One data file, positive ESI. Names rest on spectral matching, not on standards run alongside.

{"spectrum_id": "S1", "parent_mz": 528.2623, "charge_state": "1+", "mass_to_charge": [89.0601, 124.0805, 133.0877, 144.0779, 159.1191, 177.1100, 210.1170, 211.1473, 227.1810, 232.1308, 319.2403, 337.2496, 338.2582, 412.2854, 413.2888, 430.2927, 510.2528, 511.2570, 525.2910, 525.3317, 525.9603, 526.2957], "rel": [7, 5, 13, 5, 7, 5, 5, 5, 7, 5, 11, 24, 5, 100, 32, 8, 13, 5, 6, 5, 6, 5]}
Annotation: Composition C26H42NO8S+; not identified further. Class: Steroids and steroid derivatives. RT 4.0 min.
Peak formulas, by exact mass: 89.0601: C4H9O2+ | 133.0877: C9H11N+• | 159.1191: C9H19S+ | 211.1473: C16H19+ | 227.1810: C14H27S+ | 319.2403: C24H31+ | 412.2854: C23H42NO3S+ | 430.2927: C26H40NO4+ (loss of H2O4S)

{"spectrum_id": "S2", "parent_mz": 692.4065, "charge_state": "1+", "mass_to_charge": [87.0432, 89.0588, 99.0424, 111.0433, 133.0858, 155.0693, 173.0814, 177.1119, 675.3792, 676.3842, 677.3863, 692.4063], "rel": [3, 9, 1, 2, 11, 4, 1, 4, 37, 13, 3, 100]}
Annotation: Ion C30H62NO16+, likely [M+NH4]+ of C30H58O16; structure open. RT 3.2 min.
Peak formulas, by exact mass: 87.0432: C4H7O2+ | 89.0588: C4H9O2+ | 111.0433: C6H7O2+ | 133.0858: C6H13O3+ | 155.0693: C8H11O3+ | 177.1119: C8H17O4+ | 675.3792: C30H59O16+ (loss of NH3) | 692.4063: precursor
Possible structures for C30H58O16 [M+NH4]+ (probability): 8% OCCOCCOCCOCCOCCOCCOC1COC2C(OCCOCCOCCOCCOCCOCCO)COC12 (in silico) | 4% O=C(O)CCCCC(=O)OCCOCCOCCOCCOCCOCCOCCOCCOCCOCCOCCOCCO | 3% O=C(CCCCC(=O)OCCOCCOCCOCCOCCOCCO)OCCOCCOCCOCCOCCOCCO (in silico) | 85% other

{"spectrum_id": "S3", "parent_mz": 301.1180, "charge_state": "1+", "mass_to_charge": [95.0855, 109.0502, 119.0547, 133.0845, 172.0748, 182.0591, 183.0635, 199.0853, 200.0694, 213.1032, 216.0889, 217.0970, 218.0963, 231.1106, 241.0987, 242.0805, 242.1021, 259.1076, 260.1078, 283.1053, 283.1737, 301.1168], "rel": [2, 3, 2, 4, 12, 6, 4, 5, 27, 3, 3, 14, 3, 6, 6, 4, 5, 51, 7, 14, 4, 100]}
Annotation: Ion C16H17N2O4+, likely [M+H]+ of C16H16N2O4; structure open. Class: Benzene and substituted derivatives. RT 2.7 min.
Peak formulas, by exact mass: 95.0855: C7H11+ | 172.0748: C11H10NO+ | 182.0591: C12H8NO+ | 199.0853: C12H11N2O+ | 200.0694: C12H10NO2+ | 217.0970: C12H13N2O2+ (loss of C4H4O2) | 242.0805: C14H12NO3+ (loss of C2H5NO) | 259.1076: C14H15N2O3+ (loss of C2H2O) | 301.1168: precursor
Possible structures for C16H16N2O4 [M+H]+ (probability): 27% CC(=O)Nc1ccc(O)c(-c2cc(NC(C)=O)ccc2O)c1 | 15% CC(=O)Nc1cc(-c2ccc(O)c(NC(C)=O)c2)ccc1O | 5% CC(=O)c1ccc(O)c(-c2cc(C(C)=O)c(N)c(N)c2O)c1 | 53% other

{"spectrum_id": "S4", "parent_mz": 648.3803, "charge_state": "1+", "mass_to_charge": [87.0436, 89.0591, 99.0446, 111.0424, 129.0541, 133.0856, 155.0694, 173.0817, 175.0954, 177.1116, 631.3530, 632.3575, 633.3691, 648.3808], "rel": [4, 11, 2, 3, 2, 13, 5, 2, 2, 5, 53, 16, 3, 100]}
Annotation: Ion C28H58NO15+, likely [M+NH4]+ of C28H54O15; structure open. RT 3.1 min.
Peak formulas, by exact mass: 87.0436: C4H7O2+ | 89.0591: C4H9O2+ | 99.0446: C5H7O2+ | 133.0856: C6H13O3+ | 155.0694: C8H11O3+ | 177.1116: C8H17O4+ | 631.3530: C28H55O15+ (loss of NH3) | 648.3808: precursor
Possible structures for C28H54O15 [M+NH4]+ (probability): 8% OCCOCCOCCOCCOCCOCCOC1COC2C(OCCOCCOCCOCCOCCO)COC12 (in silico) | 5% O=C(O)CCCCC(=O)OCCOCCOCCOCCOCCOCCOCCOCCOCCOCCOCCO | 87% other

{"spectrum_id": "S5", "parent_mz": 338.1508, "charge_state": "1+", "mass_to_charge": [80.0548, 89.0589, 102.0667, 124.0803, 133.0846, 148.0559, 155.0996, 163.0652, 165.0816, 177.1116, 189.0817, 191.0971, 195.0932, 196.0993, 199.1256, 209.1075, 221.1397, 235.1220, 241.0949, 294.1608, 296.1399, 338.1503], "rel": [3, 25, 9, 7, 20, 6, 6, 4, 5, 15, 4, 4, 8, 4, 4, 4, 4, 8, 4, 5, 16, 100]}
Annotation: Ion C16H21FN3O4+, likely [M+H]+ of C16H20FN3O4; structure open. RT 3.3 min.
Peak formulas, by exact mass: 102.0667: C3H8N3O+ | 148.0559: C9H7FN+ | 163.0652: C9H8FN2+ | 165.0816: C9H10FN2+ | 189.0817: C11H10FN2+ | 191.0971: C11H12FN2+ | 209.1075: C11H14FN2O+ | 294.1608: C15H21FN3O2+ (loss of CO2) | 296.1399: C14H19FN3O3+ (loss of C2H2O) | 338.1503: precursor

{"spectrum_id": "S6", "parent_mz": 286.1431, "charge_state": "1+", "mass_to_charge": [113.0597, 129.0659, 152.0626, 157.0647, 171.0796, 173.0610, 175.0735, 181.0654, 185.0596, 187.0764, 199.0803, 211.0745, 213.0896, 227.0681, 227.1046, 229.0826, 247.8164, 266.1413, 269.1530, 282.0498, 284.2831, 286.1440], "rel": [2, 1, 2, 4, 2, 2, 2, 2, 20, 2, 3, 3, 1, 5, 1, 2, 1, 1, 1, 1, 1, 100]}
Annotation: Composition C17H20NO3+; not identified further. Class: Morphinans. RT 2.2 min.
Peak formulas, by exact mass: 113.0597: C6H9O2+ | 157.0647: C11H9O+ | 171.0796: C12H11O+ | 185.0596: C12H9O2+ | 211.0745: C14H11O2+ (loss of C3H9NO) | 213.0896: C14H13O2+ (loss of C3H7NO) | 286.1440: precursor

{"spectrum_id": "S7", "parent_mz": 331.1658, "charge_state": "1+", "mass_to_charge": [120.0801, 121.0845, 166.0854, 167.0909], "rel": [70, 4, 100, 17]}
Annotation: [2M+H]+ of Phenylalanine (C9H11NO2); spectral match. NC(Cc1ccccc1)C(=O)O. Compound class: Organic acids and derivatives > Carboxylic acids and derivatives. RT 1.2 min.
Peak formulas, by exact mass: 120.0801: C8H10N+ phenylalanine immonium | 166.0854: C9H12NO2+

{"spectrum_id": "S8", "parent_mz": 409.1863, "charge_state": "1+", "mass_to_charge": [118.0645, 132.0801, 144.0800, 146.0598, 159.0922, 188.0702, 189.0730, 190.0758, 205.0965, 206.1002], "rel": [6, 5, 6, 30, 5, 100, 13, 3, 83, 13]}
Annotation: Composition C22H25N4O4+; not identified further. Class: Indoles and derivatives. RT 2.3 min.
Peak formulas, by exact mass: 118.0645: C8H8N+ | 132.0801: C9H10N+ | 144.0800: C10H10N+ | 146.0598: C9H8NO+ | 188.0702: C11H10NO2+ | 205.0965: C11H13N2O2+

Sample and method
Organism: Homo sapiens
Acquired on: maXis impact HD
Preparation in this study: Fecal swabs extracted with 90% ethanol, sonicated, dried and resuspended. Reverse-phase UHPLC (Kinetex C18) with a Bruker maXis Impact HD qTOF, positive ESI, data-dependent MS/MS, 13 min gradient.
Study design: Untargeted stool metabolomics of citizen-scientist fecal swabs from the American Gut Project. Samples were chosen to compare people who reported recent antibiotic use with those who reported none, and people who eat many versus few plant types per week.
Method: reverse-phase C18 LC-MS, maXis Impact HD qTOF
Material: stool (fecal swab)
Extract: 90% ethanol-water
Data set: American Gut Phase 1 - Metabolomics
Repository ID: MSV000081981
